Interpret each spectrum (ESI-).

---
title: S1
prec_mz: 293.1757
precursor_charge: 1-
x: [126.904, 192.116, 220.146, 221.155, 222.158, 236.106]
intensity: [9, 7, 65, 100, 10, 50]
assignment: [null, null, "C14H20O2-•", "C14H21O2- (loss of C3H4O2)", null, "C13H16O4-•"]
Call: The ion is C17H25O4-. Confidence 1.00. Elutes at 5.4 min.

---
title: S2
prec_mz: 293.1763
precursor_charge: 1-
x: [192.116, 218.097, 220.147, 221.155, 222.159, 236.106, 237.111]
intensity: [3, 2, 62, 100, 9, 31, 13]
assignment: [null, null, "C14H20O2-•", "C14H21O2- (loss of C3H4O2)", null, "C13H16O4-•", null]
Call: The ion is C17H25O4-. Confidence 1.00. Elutes at 5.5 min.

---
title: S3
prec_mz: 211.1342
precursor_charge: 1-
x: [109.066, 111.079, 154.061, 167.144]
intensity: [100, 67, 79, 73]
assignment: ["C7H9O- (loss of C5H10O2)", null, null, "C11H19O- (loss of CO2)"]
Call: C12H19O3-; most likely C12H20O3 as [M-H]-. No structure assigned. Confidence 0.99. Elutes at 6.8 min.
Structure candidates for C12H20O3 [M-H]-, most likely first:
  6% 2-tert-butyl-5,5-dimethyl-4-oxohex-2-enoic acid, CC(C)(C)C(=O)C=C(C(=O)O)C(C)(C)C
  6% 3,3-bis(2-methylpropyl)oxolane-2,5-dione, CC(C)CC1(CC(C)C)CC(=O)OC1=O
  6% 3,5-ditert-butyl-5-hydroxyfuran-2-one, CC(C)(C)C1=CC(O)(C(C)(C)C)OC1=O
  3% 3,4-ditert-butyloxolane-2,5-dione, CC(C)(C)C1C(=O)OC(=O)C1C(C)(C)C
  79% none of these

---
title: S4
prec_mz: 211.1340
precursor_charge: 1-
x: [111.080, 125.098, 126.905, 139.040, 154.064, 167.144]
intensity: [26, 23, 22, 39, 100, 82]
assignment: [null, "C8H13O- (loss of C4H6O2)", null, "C7H7O3- (loss of C5H12)", "C8H10O3-•", "C11H19O- (loss of CO2)"]
Call: C12H19O3-; most likely C12H20O3 as [M-H]-. No structure assigned. Confidence 0.97. Elutes at 6.8 min.
Structure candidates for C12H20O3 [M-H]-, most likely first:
  6% 2-tert-butyl-5,5-dimethyl-4-oxohex-2-enoic acid, CC(C)(C)C(=O)C=C(C(=O)O)C(C)(C)C
  6% 3,3-bis(2-methylpropyl)oxolane-2,5-dione, CC(C)CC1(CC(C)C)CC(=O)OC1=O
  6% 3,5-ditert-butyl-5-hydroxyfuran-2-one, CC(C)(C)C1=CC(O)(C(C)(C)C)OC1=O
  3% 3,4-ditert-butyloxolane-2,5-dione, CC(C)(C)C1C(=O)OC(=O)C1C(C)(C)C
  79% none of these

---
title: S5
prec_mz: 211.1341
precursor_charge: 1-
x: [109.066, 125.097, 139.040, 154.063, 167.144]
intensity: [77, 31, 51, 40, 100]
assignment: ["C7H9O- (loss of C5H10O2)", "C8H13O- (loss of C4H6O2)", "C7H7O3- (loss of C5H12)", "C8H10O3-•", "C11H19O- (loss of CO2)"]
Call: C12H19O3-; most likely C12H20O3 as [M-H]-. No structure assigned. Confidence 0.99. Elutes at 6.8 min.

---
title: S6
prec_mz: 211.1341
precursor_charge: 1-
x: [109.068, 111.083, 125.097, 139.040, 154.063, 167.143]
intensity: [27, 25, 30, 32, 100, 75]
assignment: [null, null, "C8H13O- (loss of C4H6O2)", "C7H7O3- (loss of C5H12)", "C8H10O3-•", null]
Call: C12H19O3-; most likely C12H20O3 as [M-H]-. No structure assigned. Confidence 0.99. Elutes at 6.8 min.
Structure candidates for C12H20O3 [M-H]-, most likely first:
  6% 2-tert-butyl-5,5-dimethyl-4-oxohex-2-enoic acid, CC(C)(C)C(=O)C=C(C(=O)O)C(C)(C)C
  6% 3,3-bis(2-methylpropyl)oxolane-2,5-dione, CC(C)CC1(CC(C)C)CC(=O)OC1=O
  6% 3,5-ditert-butyl-5-hydroxyfuran-2-one, CC(C)(C)C1=CC(O)(C(C)(C)C)OC1=O
  3% 3,4-ditert-butyloxolane-2,5-dione, CC(C)(C)C1C(=O)OC(=O)C1C(C)(C)C
  79% none of these

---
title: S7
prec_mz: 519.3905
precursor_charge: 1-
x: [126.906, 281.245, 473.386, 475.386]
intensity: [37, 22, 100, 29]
assignment: [null, null, "C27H53O6- (loss of CH2O2)", null]
Call: The ion is C28H55O8-. Confidence 0.94. Elutes at 9.1 min.

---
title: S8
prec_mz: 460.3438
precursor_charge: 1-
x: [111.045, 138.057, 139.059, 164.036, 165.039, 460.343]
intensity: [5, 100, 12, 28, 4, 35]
assignment: ["C6H7O2-", "C7H8NO2-", null, "C8H6NO3-", null, "C28H46NO4- (precursor)"]
Call: Tentative composition C28H46NO4-. Confidence 0.54. Elutes at 11.2 min.
Structure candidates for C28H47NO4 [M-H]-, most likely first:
  45% CC(=CCOC(=O)CCC1=C(C)C(O)=NC1=O)CCCC(C)CCCC(C)CCCC(C)C
  55% none of these

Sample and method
Organism or sample type: Asparagopsis taxiformis
Acquired on: Bruker timsTOF
Sample: material: gametophyte thalli; sampling year: 2021; time: Fall; site: Shikmona; fractiontype: F'
Study: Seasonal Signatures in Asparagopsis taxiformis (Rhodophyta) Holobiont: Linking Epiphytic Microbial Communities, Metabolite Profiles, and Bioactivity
